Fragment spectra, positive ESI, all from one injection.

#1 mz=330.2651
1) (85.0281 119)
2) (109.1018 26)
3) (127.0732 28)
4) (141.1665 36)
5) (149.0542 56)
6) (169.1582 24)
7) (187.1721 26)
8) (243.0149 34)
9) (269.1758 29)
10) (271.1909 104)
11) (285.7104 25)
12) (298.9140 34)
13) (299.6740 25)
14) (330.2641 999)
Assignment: Lipid: CAR 11:0 (C18H35NO4, [M+H]+). RT 4.7 min.
Peak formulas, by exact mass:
m/z 85.0281 C4H5O2+
m/z 109.1018 C8H13+
m/z 169.1582 C11H21O+ loss of C7H15NO3
m/z 271.1909 C15H27O4+ loss of C3H9N
m/z 330.2641 precursor

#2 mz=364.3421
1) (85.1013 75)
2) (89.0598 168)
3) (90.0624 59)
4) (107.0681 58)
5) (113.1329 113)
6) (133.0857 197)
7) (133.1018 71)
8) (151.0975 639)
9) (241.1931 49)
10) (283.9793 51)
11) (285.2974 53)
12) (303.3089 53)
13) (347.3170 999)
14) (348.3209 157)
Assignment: Likely formula C20H42O4 ([M+NH4]+, ion C20H46NO4+). Likely class: Organooxygen compounds. Confidence 0.92. RT 7.7 min.
Peak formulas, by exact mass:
m/z 85.1013 C6H13+
m/z 113.1329 C8H17+
m/z 133.1018 C10H13+
m/z 151.0975 C6H15O4+
m/z 347.3170 C20H43O4+ loss of NH3
Candidates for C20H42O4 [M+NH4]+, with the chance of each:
2-[2-(2-tetradecoxyethoxy)ethoxy]ethanol, CCCCCCCCCCCCCCOCCOCCOCCO: 47%
something else: 53%

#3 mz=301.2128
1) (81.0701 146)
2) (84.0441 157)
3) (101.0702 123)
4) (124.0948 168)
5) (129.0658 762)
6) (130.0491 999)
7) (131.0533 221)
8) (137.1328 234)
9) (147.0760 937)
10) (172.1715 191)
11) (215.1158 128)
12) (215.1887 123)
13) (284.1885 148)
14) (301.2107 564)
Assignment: Likely formula C15H28N2O4 ([M+H]+, ion C15H29N2O4+). Likely class: Carboxylic acids and derivatives. Confidence 0.94. RT 4.2 min.
Peak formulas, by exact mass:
m/z 81.0701 C6H9+
m/z 84.0441 C4H6NO+
m/z 101.0702 C4H9N2O+
m/z 129.0658 C5H9N2O2+ loss of C10H20O2
m/z 130.0491 C5H8NO3+ loss of C10H21NO
m/z 137.1328 C10H17+ loss of C5H12N2O4
m/z 147.0760 C5H11N2O3+ loss of C10H18O
m/z 301.2107 precursor
Candidates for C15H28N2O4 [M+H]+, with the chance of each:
Gln-C10:0, CCCCCCCCCC(=O)NC(CCC(N)=O)C(=O)O: 30%
something else: 70%

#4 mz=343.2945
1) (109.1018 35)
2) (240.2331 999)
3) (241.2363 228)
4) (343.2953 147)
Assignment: The ion is C19H39N2O3+. Likely class: Carboxylic acids and derivatives. Confidence 1.00. RT 4.7 min.
Peak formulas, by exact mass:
m/z 240.2331 C15H30NO+ loss of C4H9NO2
m/z 343.2953 precursor

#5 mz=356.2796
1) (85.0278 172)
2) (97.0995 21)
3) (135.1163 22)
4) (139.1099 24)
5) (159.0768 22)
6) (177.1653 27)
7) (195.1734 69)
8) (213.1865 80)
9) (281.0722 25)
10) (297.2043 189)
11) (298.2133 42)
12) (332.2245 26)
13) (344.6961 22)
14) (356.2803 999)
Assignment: The ion is C20H38NO4+. Likely class: Fatty Acyls. Confidence 0.91. RT 5.1 min.
Peak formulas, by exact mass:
m/z 85.0278 C4H5O2+
m/z 135.1163 C10H15+
m/z 195.1734 C13H23O+ loss of C7H15NO3
m/z 213.1865 C13H25O2+ loss of C7H13NO2
m/z 297.2043 C17H29O4+ loss of C3H9N
m/z 356.2803 precursor

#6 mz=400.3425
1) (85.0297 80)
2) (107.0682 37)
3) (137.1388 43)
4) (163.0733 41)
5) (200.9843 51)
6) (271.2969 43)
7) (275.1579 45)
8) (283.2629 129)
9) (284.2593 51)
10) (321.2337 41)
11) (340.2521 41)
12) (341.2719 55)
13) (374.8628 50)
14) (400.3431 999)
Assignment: Lipid: CAR 16:0 (C23H45NO4, [M+H]+). The spectrum gives chain length, not branching or attachment site. RT 6.4 min.
Peak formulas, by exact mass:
m/z 85.0297 C4H5O2+
m/z 271.2969 C18H39O+ loss of C5H7NO3
m/z 283.2629 C18H35O2+ loss of C5H11NO2
m/z 284.2593 C17H34NO2+ loss of C6H12O2
m/z 400.3431 precursor

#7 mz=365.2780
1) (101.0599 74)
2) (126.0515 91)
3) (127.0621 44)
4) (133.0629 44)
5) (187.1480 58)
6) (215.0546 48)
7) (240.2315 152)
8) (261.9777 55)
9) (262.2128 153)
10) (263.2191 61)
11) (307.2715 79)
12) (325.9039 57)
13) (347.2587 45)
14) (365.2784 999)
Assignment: Lauramidopropyl betaine, CCCCCCCCCCCC(=O)NCCC[N+](C)(C)CC(=O)[O-] or a close isomer (C19H38N2O3, [M+Na]+). Confidence 1.00. RT 4.8 min.
Peak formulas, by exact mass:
m/z 101.0599 C5H9O2+
m/z 126.0515 C4H9NNaO2+
m/z 133.0629 C7H10NaO+
m/z 187.1480 C14H19+ loss of C5H19N2NaO3
m/z 240.2315 C15H30NO+ loss of C4H8NNaO2
m/z 262.2128 C15H29NNaO+ loss of C4H9NO2
m/z 365.2784 precursor
Candidates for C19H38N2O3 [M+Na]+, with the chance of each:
Lauramidopropyl betaine, CCCCCCCCCCCC(=O)NCCC[N+](C)(C)CC(=O)[O-]: 100%
something else: 0%

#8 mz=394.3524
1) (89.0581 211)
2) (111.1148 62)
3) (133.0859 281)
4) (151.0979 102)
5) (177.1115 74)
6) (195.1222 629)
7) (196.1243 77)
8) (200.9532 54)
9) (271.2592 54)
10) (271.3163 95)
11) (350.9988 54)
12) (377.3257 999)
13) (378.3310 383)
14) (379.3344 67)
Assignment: Likely formula C21H44O5 ([M+NH4]+, ion C21H48NO5+). Likely class: Organooxygen compounds. Confidence 0.94. RT 7.3 min.
Peak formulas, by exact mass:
m/z 195.1222 C8H19O5+ loss of C13H29N
m/z 377.3257 C21H45O5+ loss of NH3
Candidates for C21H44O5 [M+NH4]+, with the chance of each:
2-[2-[2-(2-tridecoxyethoxy)ethoxy]ethoxy]ethanol, CCCCCCCCCCCCCOCCOCCOCCOCCO: 24%
2-[2-[2-[2-(11-methyldodecoxy)ethoxy]ethoxy]ethoxy]ethanol, CC(C)CCCCCCCCCCOCCOCCOCCOCCO: 10%
CCCCCCCCCC(C)CCOCCOCCOCCOCCO (in silico): 3%
something else: 63%

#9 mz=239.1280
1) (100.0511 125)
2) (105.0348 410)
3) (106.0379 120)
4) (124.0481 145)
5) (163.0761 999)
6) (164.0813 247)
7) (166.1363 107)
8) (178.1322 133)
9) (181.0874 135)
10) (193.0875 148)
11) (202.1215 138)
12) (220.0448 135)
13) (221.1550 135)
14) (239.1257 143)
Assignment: Likely formula C13H18O4 ([M+H]+, ion C13H19O4+). Likely class: Benzene and substituted derivatives. Confidence 0.94. RT 4.3 min.
Peak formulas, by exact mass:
m/z 105.0348 C7H5O+ loss of C6H14O3
m/z 163.0761 C10H11O2+ loss of C3H8O2
m/z 181.0874 C10H13O3+ loss of C3H6O
m/z 193.0875 C11H13O3+ loss of C2H6O
m/z 239.1257 precursor
Candidates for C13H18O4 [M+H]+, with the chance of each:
1-(2-hydroxypropoxy)propan-2-yl benzoate, CC(O)COCC(C)OC(=O)c1ccccc1: 30%
3-(3-hydroxypropoxy)propyl benzoate, O=C(OCCCOCCCO)c1ccccc1: 12%
2-(2-hydroxypropoxy)propyl benzoate, CC(O)COC(C)COC(=O)c1ccccc1: 6%
1-(1-hydroxypropan-2-yloxy)propan-2-yl benzoate, CC(CO)OCC(C)OC(=O)c1ccccc1: 6%
2-(1-hydroxypropan-2-yloxy)propyl benzoate, CC(CO)OC(C)COC(=O)c1ccccc1: 3%
something else: 43%

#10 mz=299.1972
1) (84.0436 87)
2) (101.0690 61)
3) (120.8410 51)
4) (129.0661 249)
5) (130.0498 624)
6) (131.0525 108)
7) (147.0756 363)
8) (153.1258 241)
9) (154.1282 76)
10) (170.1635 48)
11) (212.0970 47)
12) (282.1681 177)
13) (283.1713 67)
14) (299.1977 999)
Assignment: Likely formula C15H26N2O4 ([M+H]+, ion C15H27N2O4+). Likely class: Carboxylic acids and derivatives. Confidence 0.92. RT 4.0 min.
Peak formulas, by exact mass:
m/z 84.0436 C4H6NO+
m/z 129.0661 C5H9N2O2+ loss of C10H18O2
m/z 130.0498 C5H8NO3+ loss of C10H19NO
m/z 147.0756 C5H11N2O3+ loss of C10H16O
m/z 153.1258 C10H17O+ loss of C5H10N2O3
m/z 282.1681 C15H24NO4+ loss of NH3
m/z 299.1977 precursor

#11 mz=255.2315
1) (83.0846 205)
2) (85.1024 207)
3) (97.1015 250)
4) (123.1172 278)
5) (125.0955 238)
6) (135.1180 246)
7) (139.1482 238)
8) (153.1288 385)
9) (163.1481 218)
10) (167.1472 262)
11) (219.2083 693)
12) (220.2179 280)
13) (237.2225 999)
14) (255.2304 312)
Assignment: The ion is C16H31O2+. Confidence 1.00. RT 7.4 min.
Peak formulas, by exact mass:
m/z 83.0846 C6H11+ loss of C10H20O2
m/z 85.1024 C6H13+ loss of C10H18O2
m/z 97.1015 C7H13+ loss of C9H18O2
m/z 123.1172 C9H15+ loss of C7H16O2
m/z 125.0955 C8H13O+ loss of C8H18O
m/z 135.1180 C10H15+ loss of C6H16O2
m/z 139.1482 C10H19+ loss of C6H12O2
m/z 237.2225 C16H29O+ loss of H2O
m/z 255.2304 precursor

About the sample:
Species: Homo sapiens
Mass spectrometer: maXis
Method: C18 positive ESI, maXis Q-TOF
Material: skin swab, Armpit
Treatment: personal products before study
Time: week 0.5
Clinical group: healthy
Dataset: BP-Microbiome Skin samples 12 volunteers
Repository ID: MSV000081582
